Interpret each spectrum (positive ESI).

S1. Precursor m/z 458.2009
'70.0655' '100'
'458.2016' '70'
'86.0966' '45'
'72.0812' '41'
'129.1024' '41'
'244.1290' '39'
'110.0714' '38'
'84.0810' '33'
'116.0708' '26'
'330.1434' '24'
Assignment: Likely formula C20H29N5O6 ([M+Na]+, ion C20H29N5NaO6+). Likely class: Polypeptides. Retention time: 50 s.
Peaks: 458.2016 = C20H29N5NaO6+ (precursor) | 330.1434 = C15H21N3NaO4+ | 244.1290 = C10H18N3O4+ | 116.0708 = C5H10NO2+ | 110.0714 = C5H8N3+ | 86.0966 = C5H12N+ | 84.0810 = C5H10N+ | 72.0812 = C4H10N+ | 70.0655 = C4H8N+

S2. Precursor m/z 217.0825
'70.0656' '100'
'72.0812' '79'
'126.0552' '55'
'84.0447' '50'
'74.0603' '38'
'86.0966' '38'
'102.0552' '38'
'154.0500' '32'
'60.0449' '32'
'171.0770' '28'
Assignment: The ion is C8H13N2O5+. Retention time: 53 s.
Peaks: 171.0770 = C7H11N2O3+ (CH2O2 lost) | 154.0500 = C7H8NO3+ (CH5NO2 lost) | 126.0552 = C6H8NO2+ (C2H5NO3 lost) | 102.0552 = C4H8NO2+ | 86.0966 = C5H12N+ | 84.0447 = C4H6NO+ | 74.0603 = C3H8NO+ | 72.0812 = C4H10N+ | 70.0656 = C4H8N+ | 60.0449 = C2H6NO+

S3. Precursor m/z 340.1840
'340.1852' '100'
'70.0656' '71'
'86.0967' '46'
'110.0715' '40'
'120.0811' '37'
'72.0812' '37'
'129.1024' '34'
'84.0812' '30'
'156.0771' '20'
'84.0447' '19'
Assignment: Likely formula C14H27N3O5 ([M+Na]+, ion C14H27N3NaO5+). Another ion of the same compound would help confirm this. Retention time: 72 s.
Peaks: 340.1852 = C14H27N3NaO5+ (precursor) | 156.0771 = C6H10N3O2+ | 120.0811 = C8H10N+ | 110.0715 = C5H8N3+ | 86.0967 = C5H12N+ | 84.0812 = C5H10N+ | 84.0447 = C4H6NO+ | 72.0812 = C4H10N+ | 70.0656 = C4H8N+

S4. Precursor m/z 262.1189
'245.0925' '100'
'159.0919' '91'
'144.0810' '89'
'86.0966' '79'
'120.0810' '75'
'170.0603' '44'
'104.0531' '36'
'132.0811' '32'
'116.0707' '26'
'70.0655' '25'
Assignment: The ion is C13H16N3O3+. Likely class: Carboxylic acids and derivatives. Possibly formed in the source. Retention time: 118 s.
Peaks: 245.0925 = C13H13N2O3+ (NH3 lost) | 170.0603 = C11H8NO+ (C2H8N2O2 lost) | 159.0919 = C10H11N2+ | 144.0810 = C10H10N+ | 132.0811 = C9H10N+ | 120.0810 = C8H10N+ | 116.0707 = C5H10NO2+ | 86.0966 = C5H12N+ | 70.0655 = C4H8N+

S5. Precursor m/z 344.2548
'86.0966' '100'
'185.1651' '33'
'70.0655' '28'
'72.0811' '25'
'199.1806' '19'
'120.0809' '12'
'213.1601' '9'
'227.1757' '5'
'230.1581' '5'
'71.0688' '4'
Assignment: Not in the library, but it fragments like H-Leu-Ile-OH (CCC(C)C(NC(=O)C(N)CC(C)C)C(=O)O) offset by +99.0684 = +C5H9NO. Likely C17H33N3O4, observed as [M+H]+. Treat the relationship as a lead only. Retention time: 165 s.
Peaks: 199.1806 = C11H23N2O+ | 185.1651 = C10H21N2O+ | 120.0809 = C8H10N+ | 86.0966 = C5H12N+ | 72.0811 = C4H10N+ | 70.0655 = C4H8N+

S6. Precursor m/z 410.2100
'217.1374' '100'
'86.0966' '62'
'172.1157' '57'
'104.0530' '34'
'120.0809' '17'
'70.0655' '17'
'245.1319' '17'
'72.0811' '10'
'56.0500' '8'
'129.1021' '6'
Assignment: Likely formula C20H31N3O4S ([M+H]+, ion C20H32N3O4S+). Retention time: 192 s.
Peaks: 217.1374 = C10H21N2OS+ | 172.1157 = C9H18NS+ | 120.0809 = C8H10N+ | 104.0530 = C4H10NS+ | 86.0966 = C5H12N+ | 72.0811 = C4H10N+ | 70.0655 = C4H8N+ | 56.0500 = C3H6N+
Chance of each structure for C20H31N3O4S [M+H]+: Met-Ile-Phe, CCC(C)C(NC(=O)C(N)CCSC)C(=O)NC(Cc1ccccc1)C(=O)O, p=0.45 | Met-Leu-Phe acetate salt, CSCCC(N)C(=O)NC(CC(C)C)C(=O)NC(Cc1ccccc1)C(=O)O, p=0.20 | not listed, p=0.35

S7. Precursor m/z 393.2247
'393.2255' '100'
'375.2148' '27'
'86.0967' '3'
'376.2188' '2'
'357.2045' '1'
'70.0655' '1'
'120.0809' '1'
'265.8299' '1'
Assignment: Formula C18H28N6O4 ([M+H]+), rings plus double bonds: 8. No structure assigned. Retention time: 233 s.
Peaks: 393.2255 = C18H29N6O4+ (precursor) | 375.2148 = C18H27N6O3+ (H2O lost) | 357.2045 = C18H25N6O2+ (2 H2O lost) | 86.0967 = C5H12N+

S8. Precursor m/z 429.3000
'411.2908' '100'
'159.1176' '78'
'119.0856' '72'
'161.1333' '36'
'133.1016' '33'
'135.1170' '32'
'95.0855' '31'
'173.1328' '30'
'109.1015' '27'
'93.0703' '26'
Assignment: Formula only (level 4): ion C27H41O4+; adduct uncertain. Retention time: 290 s.
Peaks: 411.2908 = C27H39O3+ (H2O lost) | 173.1328 = C13H17+ | 161.1333 = C12H17+ | 159.1176 = C12H15+ | 135.1170 = C10H15+ | 133.1016 = C10H13+ | 119.0856 = C9H11+ | 109.1015 = C8H13+ | 95.0855 = C7H11+ | 93.0703 = C7H9+

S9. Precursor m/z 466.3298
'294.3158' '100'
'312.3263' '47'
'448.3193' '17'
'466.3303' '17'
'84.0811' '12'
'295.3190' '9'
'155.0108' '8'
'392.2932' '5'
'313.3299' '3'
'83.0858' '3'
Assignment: The ion is C23H49NO6P+. Likely class: Glycerophospholipids. Retention time: 418 s.
Peaks: 466.3303 = C23H49NO6P+ (precursor) | 448.3193 = C23H47NO5P+ (H2O lost) | 392.2932 = C20H43NO4P+ (C3H6O2 lost) | 312.3263 = C20H42NO+ | 294.3158 = C20H40N+ | 155.0108 = C3H8O5P+ | 84.0811 = C5H10N+

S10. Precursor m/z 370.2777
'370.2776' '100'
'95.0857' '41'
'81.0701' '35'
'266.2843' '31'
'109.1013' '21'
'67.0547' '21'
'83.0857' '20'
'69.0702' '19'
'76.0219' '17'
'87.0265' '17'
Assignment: Ion formula probably C21H40NO2S+. Retention time: 432 s.
Peaks: 370.2776 = C21H40NO2S+ (precursor) | 266.2843 = C18H36N+ | 109.1013 = C8H13+ | 95.0857 = C7H11+ | 87.0265 = C4H7S+ | 83.0857 = C6H11+ | 81.0701 = C6H9+ | 76.0219 = C2H6NS+ | 69.0702 = C5H9+ | 67.0547 = C5H7+
Chance of each structure for C21H39NO2S [M+H]+: CCCCCCCCC=CCCCCCCCC1NC(C(=O)O)CS1 (in silico), p=0.16 | not listed, p=0.84

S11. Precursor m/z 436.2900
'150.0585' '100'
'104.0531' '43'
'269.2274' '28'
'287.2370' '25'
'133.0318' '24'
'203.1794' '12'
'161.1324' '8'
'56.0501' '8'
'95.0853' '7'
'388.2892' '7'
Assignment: Likely formula C25H41NO3S ([M+H]+, ion C25H42NO3S+). Likely class: Carboxylic acids and derivatives. Retention time: 452 s.
Peaks: 287.2370 = C20H31O+ | 269.2274 = C20H29+ | 203.1794 = C15H23+ | 161.1324 = C12H17+ | 150.0585 = C5H12NO2S+ | 133.0318 = C5H9O2S+ | 104.0531 = C4H10NS+ | 95.0853 = C7H11+ | 56.0501 = C3H6N+

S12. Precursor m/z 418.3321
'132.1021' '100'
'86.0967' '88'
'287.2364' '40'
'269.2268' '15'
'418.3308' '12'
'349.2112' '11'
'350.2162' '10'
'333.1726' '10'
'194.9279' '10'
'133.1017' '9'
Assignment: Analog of FA 20:2 amide of leucine; mass difference -4.0313, -H4. Formula C26H43NO3, [M+H]+. The scaffold is a hypothesis. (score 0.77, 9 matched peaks). Retention time: 472 s.
Peaks: 418.3308 = C26H44NO3+ (precursor) | 287.2364 = C20H31O+ | 269.2268 = C20H29+ | 133.1017 = C10H13+ | 132.1021 = C6H14NO2+ | 86.0967 = C5H12N+

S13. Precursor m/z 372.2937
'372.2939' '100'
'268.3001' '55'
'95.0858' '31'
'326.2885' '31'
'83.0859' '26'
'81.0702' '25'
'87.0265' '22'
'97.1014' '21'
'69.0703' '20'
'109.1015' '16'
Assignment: Likely formula C21H41NO2S ([M+H]+, ion C21H42NO2S+). Retention time: 473 s.
Peaks: 372.2939 = C21H42NO2S+ (precursor) | 326.2885 = C20H40NS+ (CH2O2 lost) | 268.3001 = C18H38N+ | 109.1015 = C8H13+ | 97.1014 = C7H13+ | 95.0858 = C7H11+ | 87.0265 = C4H7S+ | 83.0859 = C6H11+ | 81.0702 = C6H9+ | 69.0703 = C5H9+
Chance of each structure for C21H41NO2S [M+H]+: CCCCCCCCCCCCCCCCCC1NC(C(=O)O)CS1 (in silico), p=0.20 | not listed, p=0.80

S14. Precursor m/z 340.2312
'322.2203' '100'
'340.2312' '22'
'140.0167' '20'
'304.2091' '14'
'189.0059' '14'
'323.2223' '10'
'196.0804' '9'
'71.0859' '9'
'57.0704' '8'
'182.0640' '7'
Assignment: Likely formula C19H33NO2S ([M+H]+, ion C19H34NO2S+). Likely class: Azoles. Retention time: 506 s.
Peaks: 340.2312 = C19H34NO2S+ (precursor) | 322.2203 = C19H32NOS+ (H2O lost) | 304.2091 = C19H30NS+ (2 H2O lost) | 196.0804 = C10H14NOS+ | 182.0640 = C9H12NOS+ | 140.0167 = C6H6NOS+ | 71.0859 = C5H11+ | 57.0704 = C4H9+

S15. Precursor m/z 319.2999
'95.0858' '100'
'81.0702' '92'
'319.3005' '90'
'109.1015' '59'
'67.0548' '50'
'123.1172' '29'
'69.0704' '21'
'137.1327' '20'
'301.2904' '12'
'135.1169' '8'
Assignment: The ion is C22H39O+. Likely class: Fatty Acyls. Retention time: 515 s.
Peaks: 319.3005 = C22H39O+ (precursor) | 301.2904 = C22H37+ (H2O lost) | 137.1327 = C10H17+ | 135.1169 = C10H15+ | 123.1172 = C9H15+ | 109.1015 = C8H13+ | 95.0858 = C7H11+ | 81.0702 = C6H9+ | 69.0704 = C5H9+ | 67.0548 = C5H7+

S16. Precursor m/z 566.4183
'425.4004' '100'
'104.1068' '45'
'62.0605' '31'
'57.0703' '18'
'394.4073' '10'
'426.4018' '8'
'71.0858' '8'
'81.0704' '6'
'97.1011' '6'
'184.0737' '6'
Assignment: The ion is C29H61NO7P+. Likely class: Glycerophospholipids. Retention time: 532 s.
Peaks: 425.4004 = C27H53O3+ | 184.0737 = C5H15NO4P+ | 104.1068 = C5H14NO+ | 97.1011 = C7H13+ | 81.0704 = C6H9+ | 71.0858 = C5H11+ | 62.0605 = C2H8NO+ | 57.0703 = C4H9+

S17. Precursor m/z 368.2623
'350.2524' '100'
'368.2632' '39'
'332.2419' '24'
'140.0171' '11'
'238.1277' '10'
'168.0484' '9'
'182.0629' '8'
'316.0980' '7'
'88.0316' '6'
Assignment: Likely formula C21H37NO2S ([M+H]+, ion C21H38NO2S+). Retention time: 540 s.
Peaks: 368.2632 = C21H38NO2S+ (precursor) | 350.2524 = C21H36NOS+ (H2O lost) | 332.2419 = C21H34NS+ (2 H2O lost) | 182.0629 = C9H12NOS+ | 168.0484 = C8H10NOS+ | 140.0171 = C6H6NOS+

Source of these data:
Species: Mus musculus
MS platform: Q Exactive
Preparation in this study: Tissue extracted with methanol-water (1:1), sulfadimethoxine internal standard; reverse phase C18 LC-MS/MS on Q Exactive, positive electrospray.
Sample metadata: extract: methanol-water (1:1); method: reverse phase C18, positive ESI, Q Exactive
Project: ABX 3D Mouse Plates 1-16
Keywords: 3DMouse
Accession: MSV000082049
